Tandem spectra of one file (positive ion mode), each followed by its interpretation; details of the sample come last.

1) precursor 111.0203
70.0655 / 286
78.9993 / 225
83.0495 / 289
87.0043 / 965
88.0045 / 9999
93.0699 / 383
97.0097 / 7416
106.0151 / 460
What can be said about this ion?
Unknown. Eluted at 14.1 min.

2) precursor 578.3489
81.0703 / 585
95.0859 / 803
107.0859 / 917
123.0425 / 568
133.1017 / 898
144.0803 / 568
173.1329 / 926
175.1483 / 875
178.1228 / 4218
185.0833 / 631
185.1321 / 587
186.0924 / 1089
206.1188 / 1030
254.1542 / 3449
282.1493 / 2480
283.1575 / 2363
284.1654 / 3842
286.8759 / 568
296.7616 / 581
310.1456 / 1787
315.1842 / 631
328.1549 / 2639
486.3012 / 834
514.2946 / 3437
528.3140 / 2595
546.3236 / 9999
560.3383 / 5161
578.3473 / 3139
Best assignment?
Ion formula probably C35H48NO6+. Eluted at 14.4 min.
Peak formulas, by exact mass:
  81.0703 C6H9+
  95.0859 C7H11+
  107.0859 C8H11+
  133.1017 C10H13+
  144.0803 C10H10N+
  173.1329 C13H17+
  175.1483 C13H19+
  178.1228 C11H16NO+
  185.1321 C14H17+
  186.0924 C12H12NO+
  206.1188 C12H16NO2+
  254.1542 C17H20NO+
  282.1493 C18H20NO2+
  283.1575 C18H21NO2+•
  284.1654 C18H22NO2+
  310.1456 C19H20NO3+
  328.1549 C19H22NO4+
  486.3012 C32H40NO3+ (loss of C3H8O3)
  514.2946 C33H40NO4+ (loss of C2H8O2)
  528.3140 C34H42NO4+ (loss of CH6O2)
  546.3236 C34H44NO5+ (loss of CH4O)
  560.3383 C35H46NO5+ (loss of H2O)
  578.3473 precursor

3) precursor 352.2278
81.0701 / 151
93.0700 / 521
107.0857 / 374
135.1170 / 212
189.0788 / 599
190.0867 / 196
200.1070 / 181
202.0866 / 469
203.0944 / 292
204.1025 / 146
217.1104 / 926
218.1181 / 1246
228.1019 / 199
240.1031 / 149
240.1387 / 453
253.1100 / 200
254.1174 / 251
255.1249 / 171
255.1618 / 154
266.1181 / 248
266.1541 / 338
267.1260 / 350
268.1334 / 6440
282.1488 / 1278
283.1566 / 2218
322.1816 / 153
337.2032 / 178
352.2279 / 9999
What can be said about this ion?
Likely formula C23H29NO2 ([M+H]+, ion C23H30NO2+). Eluted at 14.2 min.
Peak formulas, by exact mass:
  93.0700 C7H9+
  107.0857 C8H11+
  202.0866 C12H12NO2+ (loss of C11H18)
  217.1104 C13H15NO2+•
  218.1181 C13H16NO2+ (loss of C10H14)
  240.1387 C16H18NO+ (loss of C7H12O)
  266.1541 C18H20NO+ (loss of C5H10O)
  268.1334 C17H18NO2+ (loss of C6H12)
  282.1488 C18H20NO2+ (loss of C5H10)
  283.1566 C18H21NO2+•
  352.2279 precursor

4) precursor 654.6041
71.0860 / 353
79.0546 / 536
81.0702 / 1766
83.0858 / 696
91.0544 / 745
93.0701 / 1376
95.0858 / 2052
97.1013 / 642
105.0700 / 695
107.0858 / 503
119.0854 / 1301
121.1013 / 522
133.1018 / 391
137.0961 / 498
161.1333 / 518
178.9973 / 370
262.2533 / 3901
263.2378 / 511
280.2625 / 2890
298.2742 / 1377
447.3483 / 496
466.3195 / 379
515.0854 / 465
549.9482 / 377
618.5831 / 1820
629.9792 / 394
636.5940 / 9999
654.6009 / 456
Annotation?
Ion formula C40H80NO5+; adduct and structure open. Eluted at 14.6 min.
Peak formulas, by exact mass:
  79.0546 C6H7+
  81.0702 C6H9+
  83.0858 C6H11+
  91.0544 C7H7+
  93.0701 C7H9+
  95.0858 C7H11+
  97.1013 C7H13+
  105.0700 C8H9+
  107.0858 C8H11+
  119.0854 C9H11+
  121.1013 C9H13+
  137.0961 C9H13O+
  161.1333 C12H17+
  262.2533 C18H32N+
  263.2378 C18H31O+
  298.2742 C18H36NO2+
  618.5831 C40H76NO3+ (loss of 2 H2O)
  636.5940 C40H78NO4+ (loss of H2O)
  654.6009 precursor

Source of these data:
Study organism: Solanum lycopersicum
Instrument: Q Exactive
Study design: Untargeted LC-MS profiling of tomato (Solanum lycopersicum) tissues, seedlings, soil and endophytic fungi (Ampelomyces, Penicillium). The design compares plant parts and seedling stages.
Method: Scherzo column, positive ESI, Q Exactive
Extract: methanol-water (1:1)
Material: soil
Project: Tomato Endophyte Positive Mode
Accession: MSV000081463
